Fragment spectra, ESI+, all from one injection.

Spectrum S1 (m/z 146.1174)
55.0547=7 = C4H7+ (loss of C3H9NO2)
60.0449=15 = C2H6NO+ (loss of C5H10O)
69.0337=5 = C4H5O+ (loss of C3H11NO)
69.0702=26 = C5H9+ (loss of C2H7NO2)
72.0447=22 = C3H6NO+ (loss of C4H10O)
83.0492=10 = C5H7O+ (loss of C2H9NO)
83.0857=7 = C6H11+ (loss of CH5NO2)
84.0809=34 = C5H10N+ (loss of C2H6O2)
86.0965=63 = C5H12N+ (loss of C2H4O2)
87.0442=7 = C4H7O2+ (loss of C3H9N)
87.0805=12 = C5H11O+ (loss of C2H5NO)
89.0597=10
100.0757=8 = C5H10NO+ (loss of C2H6O)
100.1121=100 = C6H14N+ (loss of CH2O2)
104.1070=30 = C5H14NO+ (loss of C2H2O)
122.0192=34
123.9647=4
124.0149=11
128.0704=7
128.1070=28 = C7H14NO+ (loss of H2O)
130.0862=14 = C6H12NO2+ (loss of CH4)
146.1178=12 = precursor
ID: Composition C7H16NO2+; not identified further. Estimated probability 1.00. tR 0.5 min.

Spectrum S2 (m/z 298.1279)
70.0654=40 = C4H8N+
87.0315=10
91.0542=10 = C7H7+
116.0707=14 = C5H10NO2+ (loss of C9H10O4)
120.0808=40 = C8H10N+ (loss of C6H10O6)
130.0650=7 = C9H8N+ (loss of C5H12O6)
131.0577=22
132.0807=20 = C9H10N+ (loss of C5H10O6)
144.0808=12 = C10H10N+ (loss of C4H10O6)
156.0809=9 = C11H10N+ (loss of C3H10O6)
166.0860=10 = C9H12NO2+ (loss of C5H8O4)
198.0913=9 = C13H12NO+ (loss of CH8O5)
201.1229=8
216.1017=10 = C13H14NO2+ (loss of CH6O4)
234.1124=100 = C13H16NO3+ (loss of CH2O2 + H2O)
235.1147=9
252.1229=13 = C13H18NO4+ (loss of CH2O2)
262.1073=42 = C14H16NO4+ (loss of 2 H2O)
276.0754=7
280.1174=96 = C14H18NO5+ (loss of H2O)
281.1226=11
298.1271=6 = precursor
ID: Ion C14H20NO6+, likely [M+H]+ of C14H19NO6; structure open. Class: Carboxylic acids and derivatives. Estimated probability 0.96. tR 0.5 min.
Structure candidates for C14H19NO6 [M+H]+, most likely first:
  O=C(O)C(Cc1ccccc1)NCC1(O)OCC(O)C1O, p=0.24
  O=C(O)C(Cc1ccccc1)NCC(=O)C(O)C(O)CO, p=0.19
  none of these, p=0.57

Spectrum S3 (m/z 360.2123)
51.9473=4
70.0654=44 = C4H8N+
72.0810=40 = C4H10N+
76.8827=5
84.0813=4 = C5H10N+
85.0285=5 = C4H5O2+
86.0965=100 = C5H12N+
97.0285=5 = C5H5O2+
102.1295=4
111.1263=4
148.0601=18 = C5H10NO4+
163.0599=5 = C6H11O5+ (loss of C10H19N3O)
163.0752=7 = C10H11O2+ (loss of C6H19N3O4)
185.1651=69 = C10H21N2O+ (loss of C6H9NO5)
213.1596=30 = C11H21N2O2+ (loss of C5H9NO4)
ID: Ion C16H30N3O6+, likely [M+H]+ of C16H29N3O6; structure open. Estimated probability 0.94. tR 0.6 min.
Structure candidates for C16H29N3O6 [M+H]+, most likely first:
  Ile-Val-Glu, CCC(C)C(N)C(=O)NC(C(=O)NC(CCC(=O)O)C(=O)O)C(C)C, p=0.48
  Leu-Val-Glu, CC(C)CC(N)C(=O)NC(C(=O)NC(CCC(=O)O)C(=O)O)C(C)C, p=0.06
  Val-Ile-Glu, CCC(C)C(NC(=O)C(N)C(C)C)C(=O)NC(CCC(=O)O)C(=O)O, p=0.04
  none of these, p=0.42

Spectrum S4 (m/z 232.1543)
60.0812=11 = C3H10N+ (loss of C8H12O4)
70.0653=7
71.0496=1 = C4H7O+ (loss of C7H15NO3)
74.0603=3
85.0285=100 = C4H5O2+ (loss of C7H17NO2)
86.0318=2
86.0965=27
87.0998=3
116.0705=1
144.1022=1 = C7H14NO2+ (loss of C4H8O2)
173.0809=17 = C8H13O4+ (loss of C3H9N)
197.0646=2
212.0814=2
232.1544=39 = precursor
ID: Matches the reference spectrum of CAR 4:0: C11H22NO4, ion [M]+. Compound class: acylcarnitine. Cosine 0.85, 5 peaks. tR 0.6 min.

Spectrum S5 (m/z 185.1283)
84.9598=9
98.0600=7 = C5H8NO+ (loss of C4H9NO)
100.0756=7 = C5H10NO+ (loss of C4H7NO)
102.9702=2
117.9798=1
120.9810=1
125.1073=25 = C7H13N2+ (loss of C2H4O2)
126.0913=100 = C7H12NO+ (loss of C2H5NO)
127.0945=4
143.1179=14 = C7H15N2O+ (loss of C2H2O)
143.9966=2
162.0072=3
167.1179=1
185.1284=18 = precursor
ID: Composition C9H17N2O2+; not identified further. Estimated probability 0.93. tR 0.6 min.

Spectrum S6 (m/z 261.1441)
69.0340=6 = C4H5O+ (loss of C7H16N2O4)
70.0654=94 = C4H8N+ (loss of C7H13NO5)
84.0445=51 = C4H6NO+ (loss of C7H15NO4)
84.0808=28 = C5H10N+ (loss of C6H11NO5)
84.9599=7
86.0965=88 = C5H12N+ (loss of C6H9NO5)
97.0282=5 = C5H5O2+ (loss of C6H16N2O3)
98.0600=20 = C5H8NO+ (loss of C6H13NO4)
102.0550=19 = C4H8NO2+ (loss of C7H13NO3)
110.0713=5
113.0595=15 = C6H9O2+ (loss of C5H12N2O3)
114.0553=5 = C5H8NO2+ (loss of C6H13NO3)
123.0445=6 = C7H7O2+ (loss of C4H14N2O3)
127.0865=7 = C6H11N2O+ (loss of C5H10O4)
130.0863=100 = C6H12NO2+ (loss of C5H9NO3)
132.1018=83 = C6H14NO2+ (loss of C5H7NO3)
144.0658=61 = C6H10NO3+ (loss of C5H11NO2)
155.0816=7 = C7H11N2O2+ (loss of C4H10O3)
156.0771=8
197.1286=85 = C10H17N2O2+ (loss of CH2O2 + H2O)
237.9077=8
243.1341=50 = C11H19N2O4+ (loss of H2O)
ID: Ion C11H21N2O5+, likely [M+H]+ of C11H20N2O5; structure open. Class: Carboxylic acids and derivatives. Estimated probability 0.99. tR 0.6 min.
Structure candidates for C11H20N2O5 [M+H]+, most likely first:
  Glu-Leu, CC(C)CC(NC(=O)C(N)CCC(=O)O)C(=O)O, p=0.26
  glutamylisoleucine, CCC(C)C(NC(=O)C(N)CCC(=O)O)C(=O)O, p=0.07
  none of these, p=0.67

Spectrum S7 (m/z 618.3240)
70.0654=77 = C4H8N+
98.0599=10 = C5H8NO+
126.0553=35 = C6H8NO2+
127.0865=65 = C6H11N2O+
153.8232=4
155.0815=100 = C7H11N2O2+
167.1176=20 = C9H15N2O+
173.0921=56 = C7H13N2O3+
195.1124=30 = C10H15N2O2+
208.9378=4
212.1404=5
242.1559=5
252.1343=42 = C12H18N3O3+
270.1441=85 = C12H20N3O4+
349.1857=32
367.1986=36 = C17H27N4O5+
464.2496=74 = C22H34N5O6+ (loss of C7H10N2O2)
618.3315=8 = precursor
ID: Ion C29H44N7O8+, likely [M+H]+ of C29H43N7O8; structure open. Estimated probability 0.98. tR 0.6 min.
Structure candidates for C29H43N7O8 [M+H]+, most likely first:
  NCC(=O)N1CCCC1C(=O)N1CCCC1C(=O)N1CCCC1C(=O)N1CCCC1C(=O)N1CCCC1C(=O)NCC(=O)O (in silico), p=0.20
  none of these, p=0.80

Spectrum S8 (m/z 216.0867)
70.0654=36 = C4H8N+ (loss of C5H6O5)
72.0811=5 = C4H10N+ (loss of C5H4O5)
73.0286=5 = C3H5O2+ (loss of C6H9NO3)
83.0491=5 = C5H7O+ (loss of C4H7NO4)
85.0284=5 = C4H5O2+ (loss of C5H9NO3)
95.0492=4 = C6H7O+ (loss of C3H7NO4)
101.0234=7 = C4H5O3+ (loss of C5H9NO2)
110.0597=13 = C6H8NO+ (loss of C3H6O4)
116.0705=22 = C5H10NO2+ (loss of C4H4O3)
124.0756=9 = C7H10NO+ (loss of C2H4O4)
126.0913=20 = C7H12NO+ (loss of C2H2O4)
128.0704=6 = C6H10NO2+ (loss of C3H4O3)
152.0707=67 = C8H10NO2+ (loss of CH2O2 + H2O)
158.1178=9
170.0813=50 = C8H12NO3+ (loss of CH2O2)
174.9915=29
180.0655=8 = C9H10NO3+ (loss of 2 H2O)
193.0023=32
197.0810=6
198.0759=100 = C9H12NO4+ (loss of H2O)
198.1130=16
216.0860=13 = precursor
ID: Ion C9H14NO5+, likely [M+H]+ of C9H13NO5; structure open. Class: Carboxylic acids and derivatives. Estimated probability 0.77. tR 0.6 min.

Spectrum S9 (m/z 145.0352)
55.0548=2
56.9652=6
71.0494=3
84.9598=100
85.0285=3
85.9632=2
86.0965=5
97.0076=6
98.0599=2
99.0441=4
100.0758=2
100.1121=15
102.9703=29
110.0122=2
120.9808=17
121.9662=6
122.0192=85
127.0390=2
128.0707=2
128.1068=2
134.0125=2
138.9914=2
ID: Unknown. tR 0.6 min.

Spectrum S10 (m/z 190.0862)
73.0287=5 = C3H5O2+ (loss of C8H7N)
105.9630=1
111.0440=1
116.9661=3
117.0700=1
118.0651=23 = C8H8N+ (loss of C3H4O2)
121.9664=1
130.0652=100 = C9H8N+ (loss of C2H4O2)
131.0681=4
139.9820=5
143.0727=2
144.0809=77 = C10H10N+ (loss of CH2O2)
145.0845=3
148.9772=5
149.9408=1
160.0759=5 = C10H10NO+ (loss of CH2O)
166.9881=7
167.9507=2
167.9771=7
172.0756=31 = C11H10NO+ (loss of H2O)
173.0793=2
190.0859=11 = precursor
ID: Ion C11H12NO2+, likely [M+H]+ of C11H11NO2; structure open. Estimated probability 0.90. tR 0.7 min.
Structure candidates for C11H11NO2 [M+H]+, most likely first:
  2-hydroxy-3-(1H-indol-3-yl)propanal, O=CC(O)Cc1c[nH]c2ccccc12, p=0.25
  2-hydroxy-3-(1H-indol-2-yl)propanal, O=CC(O)Cc1cc2ccccc2[nH]1, p=0.05
  none of these, p=0.70

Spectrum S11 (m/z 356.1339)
70.0656=20 = C4H8N+
87.0316=5
91.0543=13 = C7H7+
111.0438=25 = C6H7O2+
120.0809=45 = C8H10N+
126.0548=5 = C6H8NO2+
130.0653=27 = C9H8N+
132.0809=29 = C9H10N+
144.0808=17 = C10H10N+
156.0812=12 = C11H10N+
162.0918=5 = C10H12NO+ (loss of C6H10O7)
166.0864=7 = C9H12NO2+ (loss of C7H10O6)
198.0914=20 = C13H12NO+ (loss of C3H10O7)
244.0974=12 = C14H14NO3+ (loss of C2H8O5)
274.1071=8 = C15H16NO4+ (loss of CH6O4)
288.0877=4 = C15H14NO5+ (loss of CH8O3)
292.1174=99 = C15H18NO5+ (loss of CH2O2 + H2O)
293.1199=6
310.1278=19 = C15H20NO6+ (loss of CH2O2)
320.1127=100 = C16H18NO6+ (loss of 2 H2O)
321.1151=6
338.1231=87 = C16H20NO7+ (loss of H2O)
ID: Ion C16H22NO8+, likely [M+H]+ of C16H21NO8; structure open. Estimated probability 0.98. tR 0.7 min.
Structure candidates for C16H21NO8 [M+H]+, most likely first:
  COC1C(C(=O)NC(Cc2ccccc2)C(=O)O)OC(O)C(O)C1O (in silico), p=0.10
  COC1C(O)OC(C(=O)NC(Cc2ccccc2)C(=O)O)C(O)C1O (in silico), p=0.03
  none of these, p=0.87

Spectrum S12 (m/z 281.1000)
70.0654=45 = C4H8N+
107.0490=6
116.0706=6 = C5H10NO2+ (loss of C5H3N5O2)
120.0656=7 = C4H10NO3+ (loss of C6H3N5O)
120.0809=9
135.8591=5
136.0616=100 = C5H6N5+ (loss of C5H7NO4)
148.9186=5
162.0412=77 = C6H4N5O+ (loss of C4H9NO3)
178.9793=6
193.0170=7
211.0285=10
234.1125=9
281.1003=22 = precursor
ID: Ion C10H13N6O4+, likely [M+H]+ of C10H12N6O4; structure open. Estimated probability 0.95. tR 0.8 min.
Structure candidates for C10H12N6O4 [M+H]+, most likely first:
  3-hydroxy-2-(7H-purin-6-ylcarbamoylamino)butanoic acid, CC(O)C(NC(=O)Nc1ncnc2nc[nH]c12)C(=O)O, p=0.53
  none of these, p=0.47

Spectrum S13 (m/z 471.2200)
84.0445=11 = C4H6NO+
86.0965=100 = C5H12N+
87.0554=6 = C3H7N2O+
133.0612=44 = C4H9N2O3+
294.1428=6
393.9065=5
ID: Ion C19H31N6O8+, likely [M+H]+ of C19H30N6O8; structure open. Class: Polypeptides. Estimated probability 0.97. tR 0.8 min.
Structure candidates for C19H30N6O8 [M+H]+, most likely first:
  CC(C)CC(NC(=O)C(CC(N)=O)NC(=O)C1CCC(=O)N1)C(=O)NC(CC(N)=O)C(=O)O (in silico), p=0.20
  none of these, p=0.80

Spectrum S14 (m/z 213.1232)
70.0654=100 = C4H8N+ (loss of C6H9NO3)
82.0653=9 = C5H8N+ (loss of C5H9NO3)
88.0757=18 = C4H10NO+ (loss of C6H7NO2)
108.0810=3
113.9634=4
116.0705=27 = C5H10NO2+ (loss of C5H7NO)
125.0600=5 = C7H9O2+ (loss of C3H8N2O)
125.1071=8 = C7H13N2+ (loss of C3H4O3)
135.0442=3
135.0915=4
149.0594=4 = C9H9O2+ (loss of CH8N2O)
149.1069=3
151.0388=4
153.0544=15 = C8H9O3+ (loss of C2H8N2)
167.0697=3
172.9523=9
177.1024=8 = C10H13N2O+ (loss of 2 H2O)
189.0788=3
195.0292=9
195.0653=12
195.1137=5 = C10H15N2O2+ (loss of H2O)
213.1252=46 = precursor
ID: Composition C10H17N2O3+; not identified further. Class: Carboxylic acids and derivatives. Estimated probability 0.98. tR 0.8 min.

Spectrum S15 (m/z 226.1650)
59.0496=25 = C3H7O+ (loss of C6H17NO4)
84.9600=2
87.0442=2
89.0597=100 = C4H9O2+ (loss of C5H15NO3)
90.0628=2
103.0754=23 = C5H11O2+ (loss of C4H13NO3)
107.0704=11 = C4H11O3+ (loss of C5H13NO2)
130.0649=1
133.0859=71 = C6H13O3+ (loss of C3H11NO2)
147.1014=6 = C7H15O3+ (loss of C2H9NO2)
149.0709=4
151.0858=2
151.0966=17 = C6H15O4+ (loss of C3H9NO)
162.0077=1
179.1183=1
181.0967=2
184.9691=1
191.1270=2
203.9391=2
208.9443=1
209.1182=2
209.1385=38 = C9H21O5+ (loss of NH3)
ID: Ion C9H24NO5+, likely [M+NH4]+ of C9H20O5; structure open. Estimated probability 1.00. tR 0.8 min.
Structure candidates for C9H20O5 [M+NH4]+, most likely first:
  COCCOCCOCCOCCO, p=0.45
  3-[2-[2-(2-hydroxyethoxy)ethoxy]ethoxy]propan-1-ol, OCCCOCCOCCOCCO (in silico), p=0.05
  1-[2-[2-(2-hydroxyethoxy)ethoxy]ethoxy]propan-2-ol, CC(O)COCCOCCOCCO (in silico), p=0.03
  none of these, p=0.47

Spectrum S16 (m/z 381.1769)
70.0654=100 = C4H8N+
71.0687=1
116.0706=9 = C5H10NO2+
141.0655=1
169.0612=3
183.0766=5 = C8H11N2O3+ (loss of C9H14N2O3)
213.1236=31 = C10H17N2O3+ (loss of C7H8N2O3)
214.1277=1
266.1139=11 = C12H16N3O4+ (loss of C5H9NO2)
ID: Ion C17H25N4O6+, likely [M+H]+ of C17H24N4O6; structure open. Class: Polypeptides. Estimated probability 0.99. tR 0.8 min.
Structure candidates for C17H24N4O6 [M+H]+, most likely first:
  O=C1CCC(C(=O)NCC(=O)N2CCCC2C(=O)N2CCCC2C(=O)O)N1 (in silico), p=0.20
  none of these, p=0.80

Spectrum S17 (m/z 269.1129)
59.0051=6
70.0654=47 = C4H8N+ (loss of C8H9NO5)
84.0444=33 = C4H6NO+ (loss of C8H11NO4)
97.0286=7 = C5H5O2+ (loss of C7H12N2O3)
102.0548=30 = C4H8NO2+ (loss of C8H9NO3)
114.9325=6
116.0705=16 = C5H10NO2+ (loss of C7H7NO3)
126.0548=84 = C6H8NO2+ (loss of C6H9NO3)
127.0868=15 = C6H11N2O+ (loss of C6H6O4)
129.9343=8
132.0445=55 = C8H6NO+ (loss of C4H11NO4)
150.0549=100 = C8H8NO2+ (loss of C4H9NO3)
180.1026=7 = C10H14NO2+ (loss of C2H3NO3)
215.0132=9
ID: Composition C12H17N2O5+; not identified further. Estimated probability 0.96. tR 0.9 min.

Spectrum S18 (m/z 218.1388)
70.0655=30 = C4H8N+ (loss of C6H12O4)
72.0811=20 = C4H10N+ (loss of C6H10O4)
84.0446=5 = C4H6NO+ (loss of C6H14O3)
90.9475=5
101.0233=6 = C4H5O3+ (loss of C6H15NO)
109.1014=9 = C8H13+ (loss of C2H7NO4)
128.9506=8
131.9753=4
146.9614=8
154.0861=9 = C8H12NO2+ (loss of C2H8O2)
154.1228=100 = C9H16NO+ (loss of CH2O2 + H2O)
154.9424=5
172.0971=7 = C8H14NO3+ (loss of C2H6O)
172.1333=79 = C9H18NO2+ (loss of CH2O2)
172.9534=37
176.9720=27
181.0520=5
190.9644=11
194.9432=19
194.9826=9
204.0540=7
218.1379=6 = precursor
ID: Composition C10H20NO4+; not identified further. Class: Carboxylic acids and derivatives. Estimated probability 1.00. tR 1.0 min.

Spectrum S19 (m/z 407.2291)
70.0654=72 = C4H8N+
71.0686=1
98.0601=38 = C5H8NO+
116.0707=20 = C5H10NO2+
126.0550=55 = C6H8NO2+
127.0583=1
151.1231=1
167.1180=13 = C9H15N2O+
187.0054=4
195.1127=25 = C10H15N2O2+
205.0169=2
213.1234=100 = C10H17N2O3+ (loss of C10H14N2O2)
214.1259=5
283.0626=3
285.0412=1
310.1755=43 = C15H24N3O4+ (loss of C5H7NO)
311.1789=3
407.2292=46 = precursor
ID: Ion C20H31N4O5+, likely [M+H]+ of C20H30N4O5; structure open. Estimated probability 0.99. tR 1.0 min.
Structure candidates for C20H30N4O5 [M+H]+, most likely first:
  O=C(O)C1CCCN1C(=O)C1CCCN1C(=O)C1CCCN1C(=O)C1CCCN1 (in silico), p=0.22
  O=C(OC(=O)C1CCCN1C(=O)C1CCCN1)C1CCCN1C(=O)C1CCCN1, p=0.04
  none of these, p=0.74

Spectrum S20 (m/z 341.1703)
70.0654=71 = C4H8N+
116.0703=34 = C5H10NO2+
140.0682=11
198.1122=32 = C10H16NO3+ (loss of C6H9NO3)
213.1234=100 = C10H17N2O3+ (loss of C6H8O3)
239.1396=12 = C12H19N2O3+ (loss of C4H6O3)
269.9337=7
ID: Ion C16H25N2O6+, likely [M+H]+ of C16H24N2O6; structure open. Class: Carboxylic acids and derivatives. Estimated probability 0.98. tR 1.2 min.

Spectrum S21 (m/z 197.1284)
59.0496=27 = C3H7O+ (loss of C7H10N2O)
70.0653=37 = C4H8N+ (loss of C6H9NO2)
73.0649=33 = C4H9O+ (loss of C6H8N2O)
84.0808=10 = C5H10N+ (loss of C5H7NO2)
89.0598=22
103.0751=8 = C5H11O2+ (loss of C5H6N2)
109.1020=5 = C8H13+ (loss of C2H4N2O2)
117.0910=20 = C6H13O2+ (loss of C4H4N2)
126.9553=20
130.0862=6 = C6H12NO2+ (loss of C4H5N)
131.9743=5
133.8609=4
134.0962=50 = C9H12N+ (loss of CH5NO2)
137.0598=9 = C8H9O2+ (loss of C2H8N2)
144.9656=8
150.0905=5 = C9H12NO+ (loss of CH5NO)
151.0751=6 = C9H11O2+ (loss of CH6N2)
151.0869=9 = C8H11N2O+ (loss of C2H6O)
167.0816=22 = C8H11N2O2+ (loss of C2H6)
169.1342=9 = C9H17N2O+ (loss of CO)
174.9853=37
197.1292=100 = precursor
ID: Composition C10H17N2O2+; not identified further. Estimated probability 1.00. tR 1.2 min.
Structure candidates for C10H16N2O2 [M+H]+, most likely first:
  alpha-Amino-1H-pyrrole-1-hexanoic acid, NC(CCCCn1cccc1)C(=O)O, p=0.53
  Amyclenomycin, NC1C=CC(CCC(N)C(=O)O)C=C1, p=0.04
  none of these, p=0.43

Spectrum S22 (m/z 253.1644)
59.0497=12 = C3H7O+ (loss of C8H18O5)
70.0657=3
89.0597=100 = C4H9O2+ (loss of C7H16O4)
107.0701=4 = C4H11O3+ (loss of C7H14O3)
133.0858=36 = C6H13O3+ (loss of C5H12O3)
136.0756=7
151.0959=7 = C6H15O4+ (loss of C5H10O2)
195.1228=26 = C8H19O5+ (loss of C3H6O)
208.0965=7
ID: Ion C11H25O6+, likely [M+H]+ of C11H24O6; structure open. Class: Organooxygen compounds. Estimated probability 0.99. tR 1.4 min.
Structure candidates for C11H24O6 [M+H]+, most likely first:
  CC(CO)OCCOCCOCCOCCO (in silico), p=0.11
  none of these, p=0.89

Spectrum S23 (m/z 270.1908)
51.0536=2
59.0496=13 = C3H7O+
70.0654=8
89.0597=100 = C4H9O2+ (loss of C7H19NO4)
107.0704=5 = C4H11O3+ (loss of C7H17NO3)
133.0858=36 = C6H13O3+ (loss of C5H15NO3)
151.0966=5 = C6H15O4+ (loss of C5H13NO2)
177.1121=13 = C8H17O4+ (loss of C3H11NO2)
195.1228=49 = C8H19O5+ (loss of C3H9NO)
226.0443=3
229.7668=2
253.1640=31 = C11H25O6+ (loss of NH3)
ID: Ion C11H28NO6+, likely [M+NH4]+ of C11H24O6; structure open. Class: Organooxygen compounds. Estimated probability 0.99. tR 1.5 min.
Structure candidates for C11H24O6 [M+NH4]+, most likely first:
  CC(CO)OCCOCCOCCOCCO (in silico), p=0.10
  CC(O)COCCOCCOCCOCCO, p=0.10
  2,5,8,11,14-Pentaoxahexadecan-16-ol, COCCOCCOCCOCCOCCO, p=0.07
  none of these, p=0.73

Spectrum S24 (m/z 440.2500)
70.0655=79 = C4H8N+
99.9124=6
127.0867=100 = C6H11N2O+
155.0817=72 = C7H11N2O2+
252.1355=11 = C14H20O4+•
286.1732=9 = C8H24N5O6+ (loss of C12H10)
359.7036=8
ID: Ion C20H34N5O6+, likely [M+H]+ of C20H33N5O6; structure open. Class: Polypeptides. Estimated probability 1.00. tR 1.5 min.
Structure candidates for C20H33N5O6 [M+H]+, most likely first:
  CCC(C)C(NC(=O)C1CCCN1C(=O)C1CCCN1C(=O)CN)C(=O)NCC(=O)O (in silico), p=0.08
  CC(C)CC(NC(=O)C1CCCN1C(=O)C1CCCN1C(=O)CN)C(=O)NCC(=O)O (in silico), p=0.04
  none of these, p=0.88

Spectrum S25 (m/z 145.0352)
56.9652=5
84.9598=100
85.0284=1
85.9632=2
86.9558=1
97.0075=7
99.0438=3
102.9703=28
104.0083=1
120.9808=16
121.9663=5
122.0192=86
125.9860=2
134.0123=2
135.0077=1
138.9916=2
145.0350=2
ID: Unassigned. tR 1.5 min.

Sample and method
Source: Homo sapiens
Mass spectrometer: Q Exactive
Time: waking
Material: saliva
Extract: 80% methanol
Dataset: SEED - Saliva Dataset
